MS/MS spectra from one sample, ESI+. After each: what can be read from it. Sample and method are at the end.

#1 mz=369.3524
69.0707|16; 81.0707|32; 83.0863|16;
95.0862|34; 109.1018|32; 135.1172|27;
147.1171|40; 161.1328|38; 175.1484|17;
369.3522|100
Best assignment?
Composition C27H45+; not identified further. Class: Steroids and steroid derivatives. May be an in-source fragment. Retention time: 14.6 min.
Annotated peaks: 69.0707: C5H9+; 81.0707: C6H9+; 83.0863: C6H11+; 95.0862: C7H11+; 109.1018: C8H13+; 135.1172: C10H15+; 147.1171: C11H15+; 161.1328: C12H17+; 175.1484: C13H19+ loss of C14H26; 369.3522: C27H45+ (precursor)

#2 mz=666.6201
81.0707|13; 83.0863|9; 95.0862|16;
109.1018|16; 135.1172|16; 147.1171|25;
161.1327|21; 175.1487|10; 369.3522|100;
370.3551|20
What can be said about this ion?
cholesteryl ester; CE 18:2; C45H76O2; [M+NH4]+. Double-bond position and branching are not determined. Retention time: 14.7 min.
Annotated peaks: 81.0707: C6H9+; 83.0863: C6H11+; 95.0862: C7H11+; 109.1018: C8H13+; 135.1172: C10H15+; 147.1171: C11H15+; 161.1327: C12H17+; 175.1487: C13H19+; 369.3522: C27H45+

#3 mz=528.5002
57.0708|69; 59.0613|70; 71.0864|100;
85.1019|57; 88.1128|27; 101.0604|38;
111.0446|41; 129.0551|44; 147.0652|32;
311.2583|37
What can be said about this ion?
Composition C32H66NO4+; not identified further. Retention time: 14.7 min.
Annotated peaks: 57.0708: C4H9+; 71.0864: C5H11+; 85.1019: C6H13+; 101.0604: C5H9O2+; 111.0446: C6H7O2+; 129.0551: C6H9O3+; 147.0652: C6H11O4+

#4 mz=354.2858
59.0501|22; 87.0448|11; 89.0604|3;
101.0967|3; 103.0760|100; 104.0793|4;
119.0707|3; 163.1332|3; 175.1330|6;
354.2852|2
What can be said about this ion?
C17H40NO6+; most likely C17H36O6 as [M+NH4]+. No structure assigned. Class: Organooxygen compounds. Retention time: 14.7 min.
Annotated peaks: 59.0501: C3H7O+; 87.0448: C4H7O2+; 103.0760: C5H11O2+; 175.1330: C9H19O3+ loss of C8H21NO3; 354.2852: C17H40NO6+ (precursor)
Candidates for C17H36O6 [M+NH4]+, with the chance of each: CCCCOCCOCCOCOCCOCCOCCCC (0.42); none of these (0.58)

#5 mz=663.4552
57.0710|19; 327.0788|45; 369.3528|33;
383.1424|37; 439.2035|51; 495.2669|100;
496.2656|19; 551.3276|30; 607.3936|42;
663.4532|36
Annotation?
C42H63O4P, [M+H]+: Tris(2,4-di-tert-butylphenyl)phosphate or an isomer (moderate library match). CC(C)(C)c1ccc(OP(=O)(Oc2ccc(C(C)(C)C)cc2C(C)(C)C)Oc2ccc(C(C)(C)C)cc2C(C)(C)C)c(C(C)(C)C)c1. Retention time: 14.7 min.
Annotated peaks: 327.0788: C18H16O4P+; 383.1424: C22H24O4P+; 439.2035: C26H32O4P+; 495.2669: C30H40O4P+ loss of C12H24; 607.3936: C38H56O4P+ loss of C4H8; 663.4532: C42H64O4P+ (precursor)

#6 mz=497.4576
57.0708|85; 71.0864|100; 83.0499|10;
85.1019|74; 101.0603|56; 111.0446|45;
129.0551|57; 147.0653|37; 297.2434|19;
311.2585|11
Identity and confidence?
Composition C31H61O4+; not identified further. Retention time: 14.7 min.
Annotated peaks: 57.0708: C4H9+; 71.0864: C5H11+; 83.0499: C5H7O+; 85.1019: C6H13+; 101.0603: C5H9O2+; 111.0446: C6H7O2+; 129.0551: C6H9O3+; 147.0653: C6H11O4+; 297.2434: C18H33O3+; 311.2585: C19H35O3+ loss of C12H26O

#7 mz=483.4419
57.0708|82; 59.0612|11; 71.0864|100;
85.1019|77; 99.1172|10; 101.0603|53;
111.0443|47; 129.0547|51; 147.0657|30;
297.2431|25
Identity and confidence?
C30H59O4+; most likely C30H58O4 as [M+H]+. No structure assigned. Class: Fatty Acyls. Retention time: 14.8 min.
Annotated peaks: 57.0708: C4H9+; 71.0864: C5H11+; 85.1019: C6H13+; 99.1172: C7H15+; 101.0603: C5H9O2+; 111.0443: C6H7O2+; 129.0547: C6H9O3+; 147.0657: C6H11O4+; 297.2431: C18H33O3+ loss of C12H26O
Candidates for C30H58O4 [M+H]+, with the chance of each: bis(10-methylundecyl) hexanedioate, CC(C)CCCCCCCCCOC(=O)CCCCC(=O)OCCCCCCCCCC(C)C (0.24); didodecyl hexanedioate, CCCCCCCCCCCCOC(=O)CCCCC(=O)OCCCCCCCCCCCC (0.09); bis(2-ethyldecyl) hexanedioate, CCCCCCCCC(CC)COC(=O)CCCCC(=O)OCC(CC)CCCCCCCC (0.05); bis(2-butyloctyl) hexanedioate, CCCCCCC(CCCC)COC(=O)CCCCC(=O)OCC(CCCC)CCCCCC (0.04); none of these (0.58)

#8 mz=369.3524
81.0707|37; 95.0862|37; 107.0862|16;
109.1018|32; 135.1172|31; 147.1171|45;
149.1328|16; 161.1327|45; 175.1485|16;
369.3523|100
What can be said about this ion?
Composition C27H45+; not identified further. May be an in-source fragment. Retention time: 14.8 min.
Annotated peaks: 81.0707: C6H9+; 95.0862: C7H11+; 107.0862: C8H11+; 109.1018: C8H13+; 135.1172: C10H15+; 147.1171: C11H15+; 149.1328: C11H17+; 161.1327: C12H17+; 175.1485: C13H19+ loss of C14H26; 369.3523: C27H45+ (precursor)

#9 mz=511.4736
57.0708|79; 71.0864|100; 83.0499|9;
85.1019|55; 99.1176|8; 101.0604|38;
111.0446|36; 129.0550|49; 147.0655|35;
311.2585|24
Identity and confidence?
Composition C32H63O4+; not identified further. Class: Fatty Acyls. Retention time: 14.8 min.
Annotated peaks: 57.0708: C4H9+; 71.0864: C5H11+; 83.0499: C5H7O+; 85.1019: C6H13+; 99.1176: C7H15+; 101.0604: C5H9O2+; 111.0446: C6H7O2+; 129.0550: C6H9O3+; 147.0655: C6H11O4+; 311.2585: C19H35O3+

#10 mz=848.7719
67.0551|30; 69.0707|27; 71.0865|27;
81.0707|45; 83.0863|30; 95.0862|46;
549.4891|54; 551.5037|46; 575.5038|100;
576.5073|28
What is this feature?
[M+NH4]+ of TG 50:2, C53H98O6 (rule-based lipid annotation). Sum composition; the individual chains are not resolved. Retention time: 14.8 min.
Annotated peaks: 67.0551: C5H7+; 69.0707: C5H9+; 71.0865: C5H11+; 81.0707: C6H9+; 83.0863: C6H11+; 95.0862: C7H11+; 549.4891: C35H65O4+; 551.5037: C35H67O4+; 575.5038: C37H67O4+

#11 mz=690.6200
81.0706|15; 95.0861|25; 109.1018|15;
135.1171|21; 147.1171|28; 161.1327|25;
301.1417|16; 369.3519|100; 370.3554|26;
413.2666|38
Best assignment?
Level 3: CE 20:4 | C47H76O2 | [M+NH4]+. Retention time: 14.8 min.
Annotated peaks: 81.0706: C6H9+; 95.0861: C7H11+; 109.1018: C8H13+; 135.1171: C10H15+; 147.1171: C11H15+; 161.1327: C12H17+; 369.3519: C27H45+

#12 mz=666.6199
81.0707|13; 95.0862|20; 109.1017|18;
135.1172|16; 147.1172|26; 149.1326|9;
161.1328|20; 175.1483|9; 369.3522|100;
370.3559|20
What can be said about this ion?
Level 3: CE 18:2 | C45H76O2 | [M+NH4]+. Double-bond position and branching are not determined. Retention time: 14.8 min.
Annotated peaks: 81.0707: C6H9+; 95.0862: C7H11+; 109.1017: C8H13+; 135.1172: C10H15+; 147.1172: C11H15+; 149.1326: C11H17+; 161.1328: C12H17+; 175.1483: C13H19+; 369.3522: C27H45+

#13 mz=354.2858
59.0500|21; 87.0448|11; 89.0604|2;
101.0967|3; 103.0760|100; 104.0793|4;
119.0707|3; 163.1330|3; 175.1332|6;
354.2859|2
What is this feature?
C17H40NO6+; most likely C17H36O6 as [M+NH4]+. No structure assigned. Retention time: 14.8 min.
Annotated peaks: 59.0500: C3H7O+; 87.0448: C4H7O2+; 103.0760: C5H11O2+; 175.1332: C9H19O3+ loss of C8H21NO3; 354.2859: C17H40NO6+ (precursor)
Candidates for C17H36O6 [M+NH4]+, with the chance of each: CCCCOCCOCCOCOCCOCCOCCCC (0.42); none of these (0.58)

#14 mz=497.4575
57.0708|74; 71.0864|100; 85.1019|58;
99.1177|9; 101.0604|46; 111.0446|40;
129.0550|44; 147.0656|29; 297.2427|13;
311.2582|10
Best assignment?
Composition C31H61O4+; not identified further. Class: Fatty Acyls. Retention time: 14.9 min.
Annotated peaks: 57.0708: C4H9+; 71.0864: C5H11+; 85.1019: C6H13+; 99.1177: C7H15+; 101.0604: C5H9O2+; 111.0446: C6H7O2+; 129.0550: C6H9O3+; 147.0656: C6H11O4+; 297.2427: C18H33O3+; 311.2582: C19H35O3+ loss of C12H26O

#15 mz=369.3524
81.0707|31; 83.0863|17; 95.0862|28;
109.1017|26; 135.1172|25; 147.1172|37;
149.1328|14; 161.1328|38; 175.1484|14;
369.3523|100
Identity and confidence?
Composition C27H45+; not identified further. May be an in-source fragment. Retention time: 14.9 min.
Annotated peaks: 81.0707: C6H9+; 83.0863: C6H11+; 95.0862: C7H11+; 109.1017: C8H13+; 135.1172: C10H15+; 147.1172: C11H15+; 149.1328: C11H17+; 161.1328: C12H17+; 175.1484: C13H19+ loss of C14H26; 369.3523: C27H45+ (precursor)

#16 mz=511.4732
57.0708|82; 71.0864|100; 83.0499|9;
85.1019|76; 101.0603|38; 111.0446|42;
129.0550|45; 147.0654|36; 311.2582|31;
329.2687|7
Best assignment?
Composition C32H63O4+; not identified further. Class: Fatty Acyls. Retention time: 14.9 min.
Annotated peaks: 57.0708: C4H9+; 71.0864: C5H11+; 83.0499: C5H7O+; 85.1019: C6H13+; 101.0603: C5H9O2+; 111.0446: C6H7O2+; 129.0550: C6H9O3+; 147.0654: C6H11O4+; 311.2582: C19H35O3+; 329.2687: C19H37O4+ loss of C13H26

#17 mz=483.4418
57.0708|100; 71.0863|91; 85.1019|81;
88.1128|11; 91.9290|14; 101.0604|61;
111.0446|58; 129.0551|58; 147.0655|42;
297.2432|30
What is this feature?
C30H59O4+; most likely C30H58O4 as [M+H]+. No structure assigned. Retention time: 14.9 min.
Annotated peaks: 57.0708: C4H9+; 71.0863: C5H11+; 85.1019: C6H13+; 101.0604: C5H9O2+; 111.0446: C6H7O2+; 129.0551: C6H9O3+; 147.0655: C6H11O4+; 297.2432: C18H33O3+ loss of C12H26O
Candidates for C30H58O4 [M+H]+, with the chance of each: bis(10-methylundecyl) hexanedioate, CC(C)CCCCCCCCCOC(=O)CCCCC(=O)OCCCCCCCCCC(C)C (0.24); didodecyl hexanedioate, CCCCCCCCCCCCOC(=O)CCCCC(=O)OCCCCCCCCCCCC (0.09); bis(2-ethyldecyl) hexanedioate, CCCCCCCCC(CC)COC(=O)CCCCC(=O)OCC(CC)CCCCCCCC (0.05); bis(2-butyloctyl) hexanedioate, CCCCCCC(CCCC)COC(=O)CCCCC(=O)OCC(CCCC)CCCCCC (0.04); none of these (0.58)

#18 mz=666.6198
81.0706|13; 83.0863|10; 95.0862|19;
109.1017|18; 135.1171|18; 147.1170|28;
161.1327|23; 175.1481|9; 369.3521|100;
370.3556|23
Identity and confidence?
Fragments are those of a cholesteryl ester. Mass fits CE 18:2, C45H76O2, as [M+NH4]+. Double-bond position and branching are not determined. Retention time: 15.0 min.
Annotated peaks: 81.0706: C6H9+; 83.0863: C6H11+; 95.0862: C7H11+; 109.1017: C8H13+; 135.1171: C10H15+; 147.1170: C11H15+; 161.1327: C12H17+; 175.1481: C13H19+; 369.3521: C27H45+

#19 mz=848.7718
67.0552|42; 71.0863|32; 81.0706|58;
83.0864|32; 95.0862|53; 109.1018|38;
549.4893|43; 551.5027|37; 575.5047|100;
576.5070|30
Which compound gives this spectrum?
triacylglycerol; TG 50:2; C53H98O6; [M+NH4]+. Retention time: 15.0 min.
Annotated peaks: 67.0552: C5H7+; 71.0863: C5H11+; 81.0706: C6H9+; 83.0864: C6H11+; 95.0862: C7H11+; 109.1018: C8H13+; 549.4893: C35H65O4+; 575.5047: C37H67O4+

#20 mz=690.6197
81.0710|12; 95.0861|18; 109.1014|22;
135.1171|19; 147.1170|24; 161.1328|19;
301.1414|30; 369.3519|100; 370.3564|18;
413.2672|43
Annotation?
cholesteryl ester; CE 20:4; C47H76O2; [M+NH4]+. The chain is known only by its carbons and double bonds. Retention time: 15.0 min.
Annotated peaks: 81.0710: C6H9+; 95.0861: C7H11+; 109.1014: C8H13+; 135.1171: C10H15+; 147.1170: C11H15+; 161.1328: C12H17+; 369.3519: C27H45+

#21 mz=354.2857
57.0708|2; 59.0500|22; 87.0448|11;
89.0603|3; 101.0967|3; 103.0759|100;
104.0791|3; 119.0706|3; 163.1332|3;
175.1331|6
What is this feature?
C17H40NO6+; most likely C17H36O6 as [M+NH4]+. No structure assigned. Retention time: 15.0 min.
Annotated peaks: 59.0500: C3H7O+; 87.0448: C4H7O2+; 103.0759: C5H11O2+; 175.1331: C9H19O3+ loss of C8H21NO3
Candidates for C17H36O6 [M+NH4]+, with the chance of each: CCCCOCCOCCOCOCCOCCOCCCC (0.42); none of these (0.58)

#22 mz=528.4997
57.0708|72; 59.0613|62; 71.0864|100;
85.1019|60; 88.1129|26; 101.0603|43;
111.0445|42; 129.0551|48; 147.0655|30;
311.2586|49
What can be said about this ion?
Composition C32H66NO4+; not identified further. Class: Fatty Acyls. Retention time: 15.0 min.
Annotated peaks: 57.0708: C4H9+; 71.0864: C5H11+; 85.1019: C6H13+; 101.0603: C5H9O2+; 111.0445: C6H7O2+; 129.0551: C6H9O3+; 147.0655: C6H11O4+

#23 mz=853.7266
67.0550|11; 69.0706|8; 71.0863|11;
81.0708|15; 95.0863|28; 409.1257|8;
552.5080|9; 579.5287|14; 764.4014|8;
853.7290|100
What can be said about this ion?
Best ion formula, uncertain: C53H98NaO6+. Retention time: 15.0 min.
Annotated peaks: 67.0550: C5H7+; 69.0706: C5H9+; 71.0863: C5H11+; 81.0708: C6H9+; 95.0863: C7H11+; 853.7290: C53H98NaO6+ (precursor)

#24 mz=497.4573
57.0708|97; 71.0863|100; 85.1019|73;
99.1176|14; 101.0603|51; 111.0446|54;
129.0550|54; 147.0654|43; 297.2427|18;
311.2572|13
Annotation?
Composition C31H61O4+; not identified further. Retention time: 15.0 min.
Annotated peaks: 57.0708: C4H9+; 71.0863: C5H11+; 85.1019: C6H13+; 99.1176: C7H15+; 101.0603: C5H9O2+; 111.0446: C6H7O2+; 129.0550: C6H9O3+; 147.0654: C6H11O4+; 297.2427: C18H33O3+

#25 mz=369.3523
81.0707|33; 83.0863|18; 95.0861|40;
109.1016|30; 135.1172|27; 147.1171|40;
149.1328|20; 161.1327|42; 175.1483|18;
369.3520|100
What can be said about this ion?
Composition C27H45+; not identified further. May be an in-source fragment. Retention time: 15.1 min.
Annotated peaks: 81.0707: C6H9+; 83.0863: C6H11+; 95.0861: C7H11+; 109.1016: C8H13+; 135.1172: C10H15+; 147.1171: C11H15+; 149.1328: C11H17+; 161.1327: C12H17+; 175.1483: C13H19+ loss of C14H26; 369.3520: C27H45+ (precursor)

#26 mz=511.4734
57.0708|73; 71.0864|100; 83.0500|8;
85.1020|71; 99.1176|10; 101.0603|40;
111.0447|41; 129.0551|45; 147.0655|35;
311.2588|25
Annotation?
Composition C32H63O4+; not identified further. Class: Fatty Acyls. Retention time: 15.1 min.
Annotated peaks: 57.0708: C4H9+; 71.0864: C5H11+; 83.0500: C5H7O+; 85.1020: C6H13+; 99.1176: C7H15+; 101.0603: C5H9O2+; 111.0447: C6H7O2+; 129.0551: C6H9O3+; 147.0655: C6H11O4+; 311.2588: C19H35O3+

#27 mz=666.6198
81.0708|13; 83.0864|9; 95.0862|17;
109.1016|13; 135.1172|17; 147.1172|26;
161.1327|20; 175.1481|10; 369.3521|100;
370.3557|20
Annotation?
CE 18:2, C45H76O2, [M+NH4]+; cholesteryl ester by its class-specific fragments. Retention time: 15.1 min.
Annotated peaks: 81.0708: C6H9+; 83.0864: C6H11+; 95.0862: C7H11+; 109.1016: C8H13+; 135.1172: C10H15+; 147.1172: C11H15+; 161.1327: C12H17+; 175.1481: C13H19+; 369.3521: C27H45+

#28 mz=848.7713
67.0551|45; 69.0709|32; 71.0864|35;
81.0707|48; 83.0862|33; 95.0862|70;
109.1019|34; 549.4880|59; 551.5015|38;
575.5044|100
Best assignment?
[M+NH4]+ of TG 50:2, C53H98O6 (rule-based lipid annotation). Retention time: 15.1 min.
Annotated peaks: 67.0551: C5H7+; 69.0709: C5H9+; 71.0864: C5H11+; 81.0707: C6H9+; 83.0862: C6H11+; 95.0862: C7H11+; 109.1019: C8H13+; 549.4880: C35H65O4+; 575.5044: C37H67O4+

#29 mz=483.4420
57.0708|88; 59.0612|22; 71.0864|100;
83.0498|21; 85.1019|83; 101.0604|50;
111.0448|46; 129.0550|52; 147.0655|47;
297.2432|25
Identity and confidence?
C30H59O4+; most likely C30H58O4 as [M+H]+. No structure assigned. Class: Fatty Acyls. Retention time: 15.1 min.
Annotated peaks: 57.0708: C4H9+; 71.0864: C5H11+; 83.0498: C5H7O+; 85.1019: C6H13+; 101.0604: C5H9O2+; 111.0448: C6H7O2+; 129.0550: C6H9O3+; 147.0655: C6H11O4+; 297.2432: C18H33O3+ loss of C12H26O
Candidates for C30H58O4 [M+H]+, with the chance of each: bis(10-methylundecyl) hexanedioate, CC(C)CCCCCCCCCOC(=O)CCCCC(=O)OCCCCCCCCCC(C)C (0.24); didodecyl hexanedioate, CCCCCCCCCCCCOC(=O)CCCCC(=O)OCCCCCCCCCCCC (0.09); bis(2-ethyldecyl) hexanedioate, CCCCCCCCC(CC)COC(=O)CCCCC(=O)OCC(CC)CCCCCCCC (0.05); bis(2-butyloctyl) hexanedioate, CCCCCCC(CCCC)COC(=O)CCCCC(=O)OCC(CCCC)CCCCCC (0.04); none of these (0.58)

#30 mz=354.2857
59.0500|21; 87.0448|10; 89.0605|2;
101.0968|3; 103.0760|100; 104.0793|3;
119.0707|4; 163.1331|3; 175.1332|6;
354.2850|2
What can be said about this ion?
C17H40NO6+; most likely C17H36O6 as [M+NH4]+. No structure assigned. Class: Organooxygen compounds. Retention time: 15.1 min.
Annotated peaks: 59.0500: C3H7O+; 87.0448: C4H7O2+; 103.0760: C5H11O2+; 175.1332: C9H19O3+ loss of C8H21NO3; 354.2850: C17H40NO6+ (precursor)
Candidates for C17H36O6 [M+NH4]+, with the chance of each: CCCCOCCOCCOCOCCOCCOCCCC (0.42); none of these (0.58)

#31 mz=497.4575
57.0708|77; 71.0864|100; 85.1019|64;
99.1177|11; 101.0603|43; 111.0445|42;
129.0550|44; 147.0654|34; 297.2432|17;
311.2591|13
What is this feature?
Composition C31H61O4+; not identified further. Retention time: 15.2 min.
Annotated peaks: 57.0708: C4H9+; 71.0864: C5H11+; 85.1019: C6H13+; 99.1177: C7H15+; 101.0603: C5H9O2+; 111.0445: C6H7O2+; 129.0550: C6H9O3+; 147.0654: C6H11O4+; 297.2432: C18H33O3+; 311.2591: C19H35O3+ loss of C12H26O

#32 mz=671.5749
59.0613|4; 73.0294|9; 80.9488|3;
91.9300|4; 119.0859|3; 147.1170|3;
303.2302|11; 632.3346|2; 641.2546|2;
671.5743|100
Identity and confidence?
[M+Na]+ of CE 18:2, C45H76O2. Another ion of the same compound would help confirm this. Retention time: 15.2 min.
Annotated peaks: 73.0294: C3H5O2+; 119.0859: C9H11+; 147.1170: C11H15+; 303.2302: C18H32NaO2+; 671.5743: C45H76NaO2+ (precursor)

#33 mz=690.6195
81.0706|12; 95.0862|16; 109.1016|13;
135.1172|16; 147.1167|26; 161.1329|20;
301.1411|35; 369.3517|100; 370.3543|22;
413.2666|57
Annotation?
Fragments are those of a cholesteryl ester. Mass fits CE 20:4, C47H76O2, as [M+NH4]+. Retention time: 15.2 min.
Annotated peaks: 81.0706: C6H9+; 95.0862: C7H11+; 109.1016: C8H13+; 135.1172: C10H15+; 147.1167: C11H15+; 161.1329: C12H17+; 369.3517: C27H45+

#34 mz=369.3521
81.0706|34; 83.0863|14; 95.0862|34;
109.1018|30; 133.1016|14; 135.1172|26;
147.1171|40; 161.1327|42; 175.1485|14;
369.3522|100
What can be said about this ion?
Composition C27H45+; not identified further. May be an in-source fragment. Co-elutes with scan 33, which gives this ion as a fragment: possibly formed in the source. Retention time: 15.2 min.
Annotated peaks: 81.0706: C6H9+; 83.0863: C6H11+; 95.0862: C7H11+; 109.1018: C8H13+; 133.1016: C10H13+; 135.1172: C10H15+; 147.1171: C11H15+; 161.1327: C12H17+; 175.1485: C13H19+ loss of C14H26; 369.3522: C27H45+ (precursor)

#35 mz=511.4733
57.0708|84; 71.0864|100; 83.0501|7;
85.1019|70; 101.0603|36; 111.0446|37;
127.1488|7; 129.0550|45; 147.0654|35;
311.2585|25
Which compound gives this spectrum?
Composition C32H63O4+; not identified further. Retention time: 15.2 min.
Annotated peaks: 57.0708: C4H9+; 71.0864: C5H11+; 83.0501: C5H7O+; 85.1019: C6H13+; 101.0603: C5H9O2+; 111.0446: C6H7O2+; 127.1488: C9H19+; 129.0550: C6H9O3+; 147.0654: C6H11O4+; 311.2585: C19H35O3+

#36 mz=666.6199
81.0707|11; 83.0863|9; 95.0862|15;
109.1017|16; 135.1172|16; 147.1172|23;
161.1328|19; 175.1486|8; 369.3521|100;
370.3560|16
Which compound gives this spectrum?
Fragments are those of a cholesteryl ester. Mass fits CE 18:2, C45H76O2, as [M+NH4]+. Double-bond position and branching are not determined. Retention time: 15.3 min.
Annotated peaks: 81.0707: C6H9+; 83.0863: C6H11+; 95.0862: C7H11+; 109.1017: C8H13+; 135.1172: C10H15+; 147.1172: C11H15+; 161.1328: C12H17+; 175.1486: C13H19+; 369.3521: C27H45+

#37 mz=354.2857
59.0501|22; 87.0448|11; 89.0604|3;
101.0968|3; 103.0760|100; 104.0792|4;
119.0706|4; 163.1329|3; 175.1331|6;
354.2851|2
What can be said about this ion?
C17H40NO6+; most likely C17H36O6 as [M+NH4]+. No structure assigned. Retention time: 15.3 min.
Annotated peaks: 59.0501: C3H7O+; 87.0448: C4H7O2+; 103.0760: C5H11O2+; 175.1331: C9H19O3+ loss of C8H21NO3; 354.2851: C17H40NO6+ (precursor)
Candidates for C17H36O6 [M+NH4]+, with the chance of each: CCCCOCCOCCOCOCCOCCOCCCC (0.42); none of these (0.58)

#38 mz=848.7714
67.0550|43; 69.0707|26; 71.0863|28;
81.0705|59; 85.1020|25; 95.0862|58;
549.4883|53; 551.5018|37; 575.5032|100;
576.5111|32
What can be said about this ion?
Lipid: TG 50:2 (C53H98O6, [M+NH4]+). Retention time: 15.3 min.
Annotated peaks: 67.0550: C5H7+; 69.0707: C5H9+; 71.0863: C5H11+; 81.0705: C6H9+; 85.1020: C6H13+; 95.0862: C7H11+; 549.4883: C35H65O4+; 575.5032: C37H67O4+; 576.5111: C37H68O4+•

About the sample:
Sample origin: Homo sapiens
Sample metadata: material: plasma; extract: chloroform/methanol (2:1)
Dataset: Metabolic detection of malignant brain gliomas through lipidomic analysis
Tags: Malignant brain gliomas, Lipidomics
Repository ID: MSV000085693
